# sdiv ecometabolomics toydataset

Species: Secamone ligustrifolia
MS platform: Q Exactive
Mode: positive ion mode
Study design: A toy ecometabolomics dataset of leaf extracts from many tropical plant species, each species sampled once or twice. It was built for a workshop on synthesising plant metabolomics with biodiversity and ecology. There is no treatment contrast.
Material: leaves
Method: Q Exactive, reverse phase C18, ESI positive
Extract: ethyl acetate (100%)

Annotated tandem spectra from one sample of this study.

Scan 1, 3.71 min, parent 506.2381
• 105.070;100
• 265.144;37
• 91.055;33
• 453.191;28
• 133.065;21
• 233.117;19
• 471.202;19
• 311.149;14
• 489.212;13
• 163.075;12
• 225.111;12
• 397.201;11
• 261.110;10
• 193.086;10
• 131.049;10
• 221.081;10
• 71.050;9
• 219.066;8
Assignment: Ion C26H36NO9+, likely [M+NH4]+ of C26H32O9; structure open. Estimated probability 0.96.
Fragment ions: 71.050 = C4H7O+ | 91.055 = C7H7+ | 105.070 = C8H9+ | 131.049 = C9H7O+ | 133.065 = C9H9O+ | 163.075 = C10H11O2+ | 193.086 = C11H13O3+ | 219.066 = C12H11O4+ | 265.144 = C15H21O4+ | 311.149 = C16H23O6+ | 397.201 = C24H29O5+ | 453.191 = C26H29O7+ (loss of 2 H2O + NH3) | 471.202 = C26H31O8+ (loss of H2O + NH3) | 489.212 = C26H33O9+ (loss of NH3)

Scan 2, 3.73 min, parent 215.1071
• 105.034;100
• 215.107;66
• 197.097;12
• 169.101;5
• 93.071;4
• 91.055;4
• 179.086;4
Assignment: The ion is C14H15O2+. Estimated probability 0.98.
Fragment ions: 91.055 = C7H7+ | 93.071 = C7H9+ | 105.034 = C7H5O+ | 169.101 = C13H13+ (loss of CH2O2) | 179.086 = C14H11+ (loss of 2 H2O) | 197.097 = C14H13O+ (loss of H2O) | 215.107 = C14H15O2+ precursor

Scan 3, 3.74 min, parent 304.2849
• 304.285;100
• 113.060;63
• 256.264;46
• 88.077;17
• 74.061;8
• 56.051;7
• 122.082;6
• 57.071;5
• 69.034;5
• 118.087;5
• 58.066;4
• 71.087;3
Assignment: The ion is C17H38NO3+. Likely class: Organonitrogen compounds. Estimated probability 0.99.
Fragment ions: 56.051 = C3H6N+ | 57.071 = C4H9+ | 58.066 = C3H8N+ | 69.034 = C4H5O+ | 71.087 = C5H11+ | 74.061 = C3H8NO+ | 88.077 = C4H10NO+ | 113.060 = C6H9O2+ | 118.087 = C5H12NO2+ | 122.082 = C4H12NO3+ | 256.264 = C16H34NO+ (loss of CH4O2) | 304.285 = C17H38NO3+ precursor

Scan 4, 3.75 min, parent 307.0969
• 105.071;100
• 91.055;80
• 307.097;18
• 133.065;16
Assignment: Tentative composition C19H15O4+. Estimated probability 0.82.
Fragment ions: 91.055 = C7H7+ | 105.071 = C8H9+ | 133.065 = C9H9O+ | 307.097 = C19H15O4+ precursor

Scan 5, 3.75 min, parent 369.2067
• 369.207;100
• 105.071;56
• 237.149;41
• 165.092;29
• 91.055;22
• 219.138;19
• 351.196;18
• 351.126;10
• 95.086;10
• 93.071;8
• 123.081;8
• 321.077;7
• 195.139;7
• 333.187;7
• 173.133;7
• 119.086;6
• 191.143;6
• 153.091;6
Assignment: Tentative composition C23H29O4+. Estimated probability 0.89.
Fragment ions: 91.055 = C7H7+ | 93.071 = C7H9+ | 95.086 = C7H11+ | 105.071 = C8H9+ | 119.086 = C9H11+ | 123.081 = C8H11O+ | 153.091 = C9H13O2+ | 165.092 = C10H13O2+ | 173.133 = C13H17+ | 191.143 = C13H19O+ | 195.139 = C12H19O2+ | 219.138 = C14H19O2+ | 237.149 = C14H21O3+ | 333.187 = C23H25O2+ (loss of 2 H2O) | 351.196 = C23H27O3+ (loss of H2O) | 369.207 = C23H29O4+ precursor

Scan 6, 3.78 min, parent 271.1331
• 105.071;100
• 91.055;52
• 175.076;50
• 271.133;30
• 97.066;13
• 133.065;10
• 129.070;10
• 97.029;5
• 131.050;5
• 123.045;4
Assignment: The ion is C17H19O3+. Estimated probability 1.00.
Fragment ions: 91.055 = C7H7+ | 97.029 = C5H5O2+ | 97.066 = C6H9O+ | 105.071 = C8H9+ | 123.045 = C7H7O2+ | 129.070 = C10H9+ | 131.050 = C9H7O+ | 133.065 = C9H9O+ | 175.076 = C11H11O2+ (loss of C6H8O) | 271.133 = C17H19O3+ precursor

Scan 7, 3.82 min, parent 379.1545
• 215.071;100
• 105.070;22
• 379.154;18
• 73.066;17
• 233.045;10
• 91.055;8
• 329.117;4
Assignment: Tentative composition C23H23O5+. Estimated probability 0.59.
Fragment ions: 73.066 = C4H9O+ | 91.055 = C7H7+ | 105.070 = C8H9+ | 215.071 = C13H11O3+ | 233.045 = C12H9O5+ | 329.117 = C22H17O3+ (loss of CH6O2) | 379.154 = C23H23O5+ precursor

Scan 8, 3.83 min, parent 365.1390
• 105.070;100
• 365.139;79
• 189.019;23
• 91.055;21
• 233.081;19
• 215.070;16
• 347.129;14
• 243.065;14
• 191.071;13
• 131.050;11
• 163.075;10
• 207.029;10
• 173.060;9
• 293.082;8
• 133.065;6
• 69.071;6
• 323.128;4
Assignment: Tentative composition C22H21O5+. Estimated probability 0.81.
Fragment ions: 69.071 = C5H9+ | 91.055 = C7H7+ | 105.070 = C8H9+ | 131.050 = C9H7O+ | 133.065 = C9H9O+ | 163.075 = C10H11O2+ | 173.060 = C11H9O2+ | 191.071 = C11H11O3+ | 207.029 = C10H7O5+ | 215.070 = C13H11O3+ | 233.081 = C13H13O4+ | 243.065 = C14H11O4+ | 293.082 = C18H13O4+ (loss of C4H8O) | 323.128 = C20H19O4+ (loss of C2H2O) | 347.129 = C22H19O4+ (loss of H2O) | 365.139 = C22H21O5+ precursor

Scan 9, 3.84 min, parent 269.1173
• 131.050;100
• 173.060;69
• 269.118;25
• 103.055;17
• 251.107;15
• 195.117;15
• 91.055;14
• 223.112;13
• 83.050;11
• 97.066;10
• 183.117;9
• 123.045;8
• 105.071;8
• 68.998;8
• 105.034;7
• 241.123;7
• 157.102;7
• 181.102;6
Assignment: The ion is C17H17O3+. Estimated probability 0.99.
Fragment ions: 68.998 = C3HO2+ | 83.050 = C5H7O+ | 91.055 = C7H7+ | 97.066 = C6H9O+ | 103.055 = C8H7+ | 105.034 = C7H5O+ | 105.071 = C8H9+ | 123.045 = C7H7O2+ | 131.050 = C9H7O+ | 157.102 = C12H13+ | 173.060 = C11H9O2+ (loss of C6H8O) | 181.102 = C14H13+ (loss of C3H4O3) | 183.117 = C14H15+ (loss of C3H2O3) | 195.117 = C15H15+ (loss of C2H2O3) | 223.112 = C16H15O+ (loss of CH2O2) | 241.123 = C16H17O2+ (loss of CO) | 251.107 = C17H15O2+ (loss of H2O) | 269.118 = C17H17O3+ precursor

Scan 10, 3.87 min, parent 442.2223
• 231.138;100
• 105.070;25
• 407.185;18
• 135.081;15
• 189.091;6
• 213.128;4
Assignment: Ion C25H32NO6+, likely [M+NH4]+ of C25H28O6; structure open. Estimated probability 0.93.
Fragment ions: 105.070 = C8H9+ | 135.081 = C9H11O+ | 189.091 = C12H13O2+ | 213.128 = C15H17O+ | 231.138 = C15H19O2+ | 407.185 = C25H27O5+ (loss of H2O + NH3)

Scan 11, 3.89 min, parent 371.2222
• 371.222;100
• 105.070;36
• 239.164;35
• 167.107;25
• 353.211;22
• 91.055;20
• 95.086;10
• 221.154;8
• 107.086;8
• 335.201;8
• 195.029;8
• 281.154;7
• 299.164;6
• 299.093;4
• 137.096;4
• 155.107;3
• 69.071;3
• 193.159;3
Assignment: The ion is C23H31O4+. Estimated probability 0.99.
Fragment ions: 69.071 = C5H9+ | 91.055 = C7H7+ | 95.086 = C7H11+ | 105.070 = C8H9+ | 107.086 = C8H11+ | 137.096 = C9H13O+ | 155.107 = C9H15O2+ | 167.107 = C10H15O2+ | 193.159 = C13H21O+ | 221.154 = C14H21O2+ | 239.164 = C14H23O3+ | 281.154 = C19H21O2+ (loss of C4H10O2) | 335.201 = C23H27O2+ (loss of 2 H2O) | 353.211 = C23H29O3+ (loss of H2O) | 371.222 = C23H31O4+ precursor

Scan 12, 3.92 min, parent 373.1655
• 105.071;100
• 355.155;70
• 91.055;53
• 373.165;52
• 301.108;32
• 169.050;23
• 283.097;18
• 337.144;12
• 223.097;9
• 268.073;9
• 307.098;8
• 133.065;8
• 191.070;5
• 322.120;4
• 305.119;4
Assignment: The ion is C21H25O6+. Likely class: Linear 1,3-diarylpropanoids. Estimated probability 1.00.
Fragment ions: 91.055 = C7H7+ | 105.071 = C8H9+ | 133.065 = C9H9O+ | 169.050 = C8H9O4+ | 191.070 = C11H11O3+ | 223.097 = C12H15O4+ | 283.097 = C17H15O4+ (loss of C4H10O2) | 301.108 = C17H17O5+ (loss of C4H8O) | 305.119 = C20H17O3+ (loss of CH8O3) | 307.098 = C19H15O4+ (loss of C2H10O2) | 337.144 = C21H21O4+ (loss of 2 H2O) | 355.155 = C21H23O5+ (loss of H2O) | 373.165 = C21H25O6+ precursor

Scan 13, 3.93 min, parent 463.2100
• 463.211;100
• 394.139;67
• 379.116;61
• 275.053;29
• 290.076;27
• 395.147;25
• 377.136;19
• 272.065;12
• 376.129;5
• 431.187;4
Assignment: Ion C26H32NaO6+, likely [M+Na]+ of C26H32O6; structure open. Estimated probability 0.98.
Fragment ions: 275.053 = C12H12NaO6+ | 290.076 = C13H15NaO6+• | 377.136 = C21H22NaO5+ (loss of C5H10O) | 379.116 = C20H20NaO6+ (loss of C6H12) | 394.139 = C21H23NaO6+• | 395.147 = C21H24NaO6+ (loss of C5H8) | 463.211 = C26H32NaO6+ precursor

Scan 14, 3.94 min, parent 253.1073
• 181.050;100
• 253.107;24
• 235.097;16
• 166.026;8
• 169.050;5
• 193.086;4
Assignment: The ion is C13H17O5+. Estimated probability 0.99.
Fragment ions: 169.050 = C8H9O4+ (loss of C5H8O) | 181.050 = C9H9O4+ (loss of C4H8O) | 193.086 = C11H13O3+ (loss of C2H4O2) | 235.097 = C13H15O4+ (loss of H2O) | 253.107 = C13H17O5+ precursor

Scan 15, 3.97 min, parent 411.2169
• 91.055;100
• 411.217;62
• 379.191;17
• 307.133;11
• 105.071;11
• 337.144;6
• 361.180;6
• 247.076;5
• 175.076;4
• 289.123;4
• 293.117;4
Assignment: The ion is C25H31O5+. Estimated probability 0.93.
Fragment ions: 91.055 = C7H7+ | 105.071 = C8H9+ | 175.076 = C11H11O2+ | 293.117 = C19H17O3+ | 307.133 = C20H19O3+ | 337.144 = C21H21O4+ (loss of C4H10O) | 379.191 = C24H27O4+ (loss of CH4O) | 411.217 = C25H31O5+ precursor

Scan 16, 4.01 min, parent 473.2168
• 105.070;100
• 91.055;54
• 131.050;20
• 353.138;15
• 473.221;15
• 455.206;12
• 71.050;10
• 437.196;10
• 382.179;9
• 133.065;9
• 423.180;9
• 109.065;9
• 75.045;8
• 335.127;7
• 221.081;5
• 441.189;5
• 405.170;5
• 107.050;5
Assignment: The ion is C26H33O8+. Estimated probability 0.96.
Fragment ions: 71.050 = C4H7O+ | 75.045 = C3H7O2+ | 91.055 = C7H7+ | 105.070 = C8H9+ | 107.050 = C7H7O+ | 109.065 = C7H9O+ | 131.050 = C9H7O+ | 133.065 = C9H9O+ | 221.081 = C12H13O4+ | 353.138 = C21H21O5+ | 405.170 = C25H25O5+ (loss of CH8O3) | 423.180 = C25H27O6+ (loss of CH6O2) | 437.196 = C26H29O6+ (loss of 2 H2O) | 473.221 = C26H33O8+ precursor

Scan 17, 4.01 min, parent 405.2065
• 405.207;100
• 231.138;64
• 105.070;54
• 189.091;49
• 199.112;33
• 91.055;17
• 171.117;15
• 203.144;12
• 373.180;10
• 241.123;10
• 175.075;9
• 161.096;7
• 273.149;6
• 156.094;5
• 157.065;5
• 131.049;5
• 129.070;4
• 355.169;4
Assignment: Tentative composition C26H29O4+. Estimated probability 0.84.
Fragment ions: 91.055 = C7H7+ | 105.070 = C8H9+ | 129.070 = C10H9+ | 131.049 = C9H7O+ | 157.065 = C11H9O+ | 161.096 = C11H13O+ | 171.117 = C13H15+ | 175.075 = C11H11O2+ | 189.091 = C12H13O2+ | 199.112 = C14H15O+ | 203.144 = C14H19O+ | 231.138 = C15H19O2+ | 241.123 = C16H17O2+ | 273.149 = C17H21O3+ | 355.169 = C25H23O2+ (loss of CH6O2) | 373.180 = C25H25O3+ (loss of CH4O) | 405.207 = C26H29O4+ precursor

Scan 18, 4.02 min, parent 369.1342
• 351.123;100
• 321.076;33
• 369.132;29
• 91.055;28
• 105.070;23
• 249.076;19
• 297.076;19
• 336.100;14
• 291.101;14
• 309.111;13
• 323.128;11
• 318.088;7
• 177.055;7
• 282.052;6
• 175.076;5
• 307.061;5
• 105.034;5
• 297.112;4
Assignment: Tentative composition C21H21O6+. Estimated probability 0.85.
Fragment ions: 91.055 = C7H7+ | 105.034 = C7H5O+ | 105.070 = C8H9+ | 175.076 = C11H11O2+ | 177.055 = C10H9O3+ | 249.076 = C13H13O5+ | 297.076 = C17H13O5+ (loss of C4H8O) | 307.061 = C18H11O5+ (loss of C3H10O) | 321.076 = C19H13O5+ (loss of C2H8O) | 323.128 = C20H19O4+ (loss of CH2O2) | 336.100 = C20H16O5+• | 351.123 = C21H19O5+ (loss of H2O) | 369.132 = C21H21O6+ precursor

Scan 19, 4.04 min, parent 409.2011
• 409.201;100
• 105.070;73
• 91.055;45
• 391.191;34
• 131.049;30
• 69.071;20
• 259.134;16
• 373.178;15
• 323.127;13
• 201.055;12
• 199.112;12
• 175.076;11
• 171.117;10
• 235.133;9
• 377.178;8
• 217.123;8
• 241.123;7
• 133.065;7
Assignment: The ion is C25H29O5+. Estimated probability 1.00.
Fragment ions: 69.071 = C5H9+ | 91.055 = C7H7+ | 105.070 = C8H9+ | 131.049 = C9H7O+ | 133.065 = C9H9O+ | 171.117 = C13H15+ | 175.076 = C11H11O2+ | 199.112 = C14H15O+ | 201.055 = C12H9O3+ | 217.123 = C14H17O2+ | 235.133 = C14H19O3+ | 241.123 = C16H17O2+ | 259.134 = C16H19O3+ | 391.191 = C25H27O4+ (loss of H2O) | 409.201 = C25H29O5+ precursor

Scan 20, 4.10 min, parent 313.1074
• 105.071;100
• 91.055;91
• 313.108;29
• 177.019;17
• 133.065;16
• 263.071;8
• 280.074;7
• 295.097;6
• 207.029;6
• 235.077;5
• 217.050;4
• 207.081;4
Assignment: The ion is C18H17O5+. Likely class: Linear 1,3-diarylpropanoids. Estimated probability 1.00.
Fragment ions: 91.055 = C7H7+ | 105.071 = C8H9+ | 133.065 = C9H9O+ | 177.019 = C9H5O4+ | 207.029 = C10H7O5+ | 207.081 = C15H11O+ | 217.050 = C12H9O4+ (loss of C6H8O) | 235.077 = C16H11O2+ (loss of C2H6O3) | 263.071 = C17H11O3+ (loss of CH6O2) | 295.097 = C18H15O4+ (loss of H2O) | 313.108 = C18H17O5+ precursor

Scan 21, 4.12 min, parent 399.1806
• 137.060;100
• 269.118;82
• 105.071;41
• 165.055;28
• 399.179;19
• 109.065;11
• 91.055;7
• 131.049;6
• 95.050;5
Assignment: Formula only (level 4): ion C23H27O6+; adduct uncertain.
Fragment ions: 91.055 = C7H7+ | 95.050 = C6H7O+ | 105.071 = C8H9+ | 109.065 = C7H9O+ | 131.049 = C9H7O+ | 137.060 = C8H9O2+ | 165.055 = C9H9O3+ | 269.118 = C17H17O3+ | 399.179 = C23H27O6+ precursor

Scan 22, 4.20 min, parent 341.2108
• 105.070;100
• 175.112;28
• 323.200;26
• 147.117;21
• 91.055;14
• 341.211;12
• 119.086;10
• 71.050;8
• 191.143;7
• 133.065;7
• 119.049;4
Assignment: The ion is C22H29O3+. Estimated probability 1.00.
Fragment ions: 71.050 = C4H7O+ | 91.055 = C7H7+ | 105.070 = C8H9+ | 119.049 = C8H7O+ | 119.086 = C9H11+ | 133.065 = C9H9O+ | 147.117 = C11H15+ | 175.112 = C12H15O+ | 191.143 = C13H19O+ | 341.211 = C22H29O3+ precursor

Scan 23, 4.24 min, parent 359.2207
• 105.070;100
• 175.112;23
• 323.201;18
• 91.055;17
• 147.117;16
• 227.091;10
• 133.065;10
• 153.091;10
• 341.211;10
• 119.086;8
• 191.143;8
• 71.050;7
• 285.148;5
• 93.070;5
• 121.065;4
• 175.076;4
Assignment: The ion is C22H31O4+. Estimated probability 1.00.
Fragment ions: 71.050 = C4H7O+ | 91.055 = C7H7+ | 93.070 = C7H9+ | 105.070 = C8H9+ | 119.086 = C9H11+ | 121.065 = C8H9O+ | 133.065 = C9H9O+ | 147.117 = C11H15+ | 153.091 = C9H13O2+ | 175.076 = C11H11O2+ | 175.112 = C12H15O+ | 191.143 = C13H19O+ | 323.201 = C22H27O2+ (loss of 2 H2O) | 341.211 = C22H29O3+ (loss of H2O)

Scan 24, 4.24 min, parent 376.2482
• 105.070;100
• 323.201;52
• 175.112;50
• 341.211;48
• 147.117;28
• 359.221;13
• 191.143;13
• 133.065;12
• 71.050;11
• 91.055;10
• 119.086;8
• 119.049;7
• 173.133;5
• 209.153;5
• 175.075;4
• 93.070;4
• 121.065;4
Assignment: The ion is C22H34NO4+. Estimated probability 1.00.
Fragment ions: 71.050 = C4H7O+ | 91.055 = C7H7+ | 93.070 = C7H9+ | 105.070 = C8H9+ | 119.049 = C8H7O+ | 119.086 = C9H11+ | 121.065 = C8H9O+ | 133.065 = C9H9O+ | 147.117 = C11H15+ | 173.133 = C13H17+ | 175.112 = C12H15O+ | 191.143 = C13H19O+ | 323.201 = C22H27O2+ (loss of 2 H2O + NH3)

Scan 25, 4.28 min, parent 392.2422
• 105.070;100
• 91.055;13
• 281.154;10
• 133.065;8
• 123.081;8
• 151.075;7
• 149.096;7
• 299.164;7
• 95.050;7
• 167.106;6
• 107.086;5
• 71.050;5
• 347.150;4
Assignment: Ion C22H34NO5+, likely [M+NH4]+ of C22H30O5; structure open. Estimated probability 0.99.
Fragment ions: 71.050 = C4H7O+ | 91.055 = C7H7+ | 95.050 = C6H7O+ | 105.070 = C8H9+ | 107.086 = C8H11+ | 123.081 = C8H11O+ | 133.065 = C9H9O+ | 149.096 = C10H13O+ | 151.075 = C9H11O2+ | 299.164 = C19H23O3+ (loss of C3H11NO2)

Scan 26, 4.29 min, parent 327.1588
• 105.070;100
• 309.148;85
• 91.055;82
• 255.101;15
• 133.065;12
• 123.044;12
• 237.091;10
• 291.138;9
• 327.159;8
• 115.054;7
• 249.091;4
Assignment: Ion C20H23O4+, likely [M+H]+ of C20H22O4; structure open. Estimated probability 0.97.
Fragment ions: 91.055 = C7H7+ | 105.070 = C8H9+ | 115.054 = C9H7+ | 123.044 = C7H7O2+ | 133.065 = C9H9O+ | 237.091 = C16H13O2+ (loss of C4H10O2) | 249.091 = C17H13O2+ (loss of C3H10O2) | 327.159 = C20H23O4+ precursor
Candidates for C20H22O4 [M+H]+, with the chance of each: CC1(C)Oc2ccc(C(=O)CCc3ccccc3)c(O)c2CC1O (in silico) 0.08 | CC(C)(O)C1Cc2c(ccc(C(=O)CCc3ccccc3)c2O)O1 0.06 | not listed 0.86

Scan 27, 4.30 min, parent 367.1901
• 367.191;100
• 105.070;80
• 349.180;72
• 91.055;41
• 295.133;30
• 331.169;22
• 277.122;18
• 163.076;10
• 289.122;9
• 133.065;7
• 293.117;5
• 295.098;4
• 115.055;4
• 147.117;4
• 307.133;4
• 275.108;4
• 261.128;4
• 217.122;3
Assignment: The ion is C23H27O4+. Estimated probability 0.94.
Fragment ions: 91.055 = C7H7+ | 105.070 = C8H9+ | 115.055 = C9H7+ | 133.065 = C9H9O+ | 147.117 = C11H15+ | 163.076 = C10H11O2+ | 217.122 = C14H17O2+ | 261.128 = C19H17O+ | 277.122 = C19H17O2+ (loss of C4H10O2) | 289.122 = C20H17O2+ (loss of C3H10O2) | 295.098 = C18H15O4+ (loss of C5H12) | 307.133 = C20H19O3+ (loss of C3H8O) | 331.169 = C23H23O2+ (loss of 2 H2O) | 349.180 = C23H25O3+ (loss of H2O) | 367.191 = C23H27O4+ precursor

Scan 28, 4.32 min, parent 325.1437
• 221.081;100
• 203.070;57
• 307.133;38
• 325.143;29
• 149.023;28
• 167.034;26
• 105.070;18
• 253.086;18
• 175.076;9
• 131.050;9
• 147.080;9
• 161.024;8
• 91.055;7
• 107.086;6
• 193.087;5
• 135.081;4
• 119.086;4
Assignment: The ion is C20H21O4+. Estimated probability 1.00.
Fragment ions: 91.055 = C7H7+ | 105.070 = C8H9+ | 107.086 = C8H11+ | 119.086 = C9H11+ | 131.050 = C9H7O+ | 135.081 = C9H11O+ | 147.080 = C10H11O+ | 149.023 = C8H5O3+ | 161.024 = C9H5O3+ | 167.034 = C8H7O4+ | 175.076 = C11H11O2+ | 193.087 = C11H13O3+ | 203.070 = C12H11O3+ | 221.081 = C12H13O4+ | 253.086 = C16H13O3+ (loss of C4H8O) | 307.133 = C20H19O3+ (loss of H2O) | 325.143 = C20H21O4+ precursor

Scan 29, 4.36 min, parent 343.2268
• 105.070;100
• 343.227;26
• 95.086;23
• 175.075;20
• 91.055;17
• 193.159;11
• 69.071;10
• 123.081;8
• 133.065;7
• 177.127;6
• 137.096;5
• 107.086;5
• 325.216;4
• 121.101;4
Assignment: The ion is C22H31O3+. Estimated probability 1.00.
Fragment ions: 69.071 = C5H9+ | 91.055 = C7H7+ | 95.086 = C7H11+ | 105.070 = C8H9+ | 107.086 = C8H11+ | 121.101 = C9H13+ | 123.081 = C8H11O+ | 133.065 = C9H9O+ | 137.096 = C9H13O+ | 175.075 = C11H11O2+ | 177.127 = C12H17O+ | 193.159 = C13H21O+ | 343.227 = C22H31O3+ precursor
